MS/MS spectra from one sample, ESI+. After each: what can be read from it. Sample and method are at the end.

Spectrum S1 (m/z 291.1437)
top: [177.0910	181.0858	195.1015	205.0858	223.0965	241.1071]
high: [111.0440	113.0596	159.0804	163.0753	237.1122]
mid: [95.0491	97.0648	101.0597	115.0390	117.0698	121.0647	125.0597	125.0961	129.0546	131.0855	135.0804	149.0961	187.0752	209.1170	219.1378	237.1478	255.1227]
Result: C13H23O7+; most likely C13H22O7 as [M+H]+. No structure assigned. Elutes at 3.7 min.
Peak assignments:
  255.1227 = C13H19O5+ (2 H2O lost)
  241.1071 = C12H17O5+ (CH6O2 lost)
  237.1122 = C13H17O4+ (3 H2O lost)
  223.0965 = C12H15O4+ (CH8O3 lost)
  209.1170 = C12H17O3+ (CH6O4 lost)
  205.0858 = C12H13O3+ (CH10O4 lost)
  195.1015 = C11H15O3+ (C2H8O4 lost)
  187.0752 = C12H11O2+
  181.0858 = C10H13O3+
  177.0910 = C11H13O2+
  163.0753 = C10H11O2+
  159.0804 = C11H11O+
  149.0961 = C10H13O+
  135.0804 = C9H11O+
  131.0855 = C10H11+
  129.0546 = C6H9O3+
  125.0961 = C8H13O+
  125.0597 = C7H9O2+
  121.0647 = C8H9O+
  117.0698 = C9H9+
  115.0390 = C5H7O3+
  113.0596 = C6H9O2+
  111.0440 = C6H7O2+
  101.0597 = C5H9O2+
  97.0648 = C6H9O+
  95.0491 = C6H7O+

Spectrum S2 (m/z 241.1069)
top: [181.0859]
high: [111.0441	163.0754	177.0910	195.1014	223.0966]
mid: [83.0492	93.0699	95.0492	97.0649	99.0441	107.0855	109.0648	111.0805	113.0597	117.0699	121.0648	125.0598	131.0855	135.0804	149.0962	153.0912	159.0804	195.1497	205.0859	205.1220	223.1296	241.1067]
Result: Ion formula C12H17O5+; adduct and structure open. Elutes at 3.7 min.
Peak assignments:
  241.1067 = C12H17O5+ (precursor)
  223.0966 = C12H15O4+ (H2O lost)
  205.0859 = C12H13O3+ (2 H2O lost)
  195.1014 = C11H15O3+ (CH2O2 lost)
  181.0859 = C10H13O3+ (C2H4O2 lost)
  177.0910 = C11H13O2+ (CH2O2 + H2O lost)
  163.0754 = C10H11O2+ (C2H6O3 lost)
  159.0804 = C11H11O+ (CH6O4 lost)
  153.0912 = C9H13O2+ (C3H4O3 lost)
  149.0962 = C10H13O+ (C2H4O4 lost)
  135.0804 = C9H11O+
  131.0855 = C10H11+
  125.0598 = C7H9O2+
  121.0648 = C8H9O+
  117.0699 = C9H9+
  113.0597 = C6H9O2+
  111.0805 = C7H11O+
  111.0441 = C6H7O2+
  109.0648 = C7H9O+
  107.0855 = C8H11+
  99.0441 = C5H7O2+
  97.0649 = C6H9O+
  95.0492 = C6H7O+
  93.0699 = C7H9+
  83.0492 = C5H7O+

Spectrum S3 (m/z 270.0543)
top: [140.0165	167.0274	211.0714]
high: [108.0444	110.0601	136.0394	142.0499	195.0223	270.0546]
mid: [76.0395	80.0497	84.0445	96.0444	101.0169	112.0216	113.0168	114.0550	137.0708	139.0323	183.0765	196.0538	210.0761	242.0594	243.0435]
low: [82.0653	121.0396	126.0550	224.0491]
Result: C10H12N3O4S+; most likely C10H11N3O4S as [M+H]+. No structure assigned. Elutes at 3.7 min.
Peak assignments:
  270.0546 = C10H12N3O4S+ (precursor)
  243.0435 = C9H11N2O4S+ (HCN lost)
  242.0594 = C9H12N3O3S+ (CO lost)
  224.0491 = C9H10N3O2S+ (CH2O2 lost)
  211.0714 = C9H11N2O4+ (CHNS lost)
  210.0761 = C10H12NO4+ (N2S lost)
  196.0538 = C8H10N3OS+ (C2H2O3 lost)
  195.0223 = C8H7N2O2S+ (C2H5NO2 lost)
  183.0765 = C8H11N2O3+ (C2HNOS lost)
  167.0274 = C7H7N2OS+
  142.0499 = C6H8NO3+
  140.0165 = C6H6NOS+
  139.0323 = C6H7N2S+
  137.0708 = C7H9N2O+
  136.0394 = C7H6NO2+
  126.0550 = C6H8NO2+
  114.0550 = C5H8NO2+
  113.0168 = C4H5N2S+
  112.0216 = C5H6NS+
  110.0601 = C6H8NO+
  108.0444 = C6H6NO+
  101.0169 = C3H5N2S+
  96.0444 = C5H6NO+
  84.0445 = C4H6NO+
  82.0653 = C5H8N+
  80.0497 = C5H6N+
  76.0395 = C2H6NO2+

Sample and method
Source given for the study: environmental samples
Instrument: Q Exactive
Study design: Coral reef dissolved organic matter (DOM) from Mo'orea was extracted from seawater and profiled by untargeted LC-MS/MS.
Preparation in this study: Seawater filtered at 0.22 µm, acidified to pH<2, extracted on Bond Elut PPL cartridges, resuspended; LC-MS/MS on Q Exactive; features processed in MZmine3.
Material: seawater DOM (PPL extract)
Setting: coral reef, Mo'orea
Method: Q Exactive LC-MS/MS, PPL extract
Title: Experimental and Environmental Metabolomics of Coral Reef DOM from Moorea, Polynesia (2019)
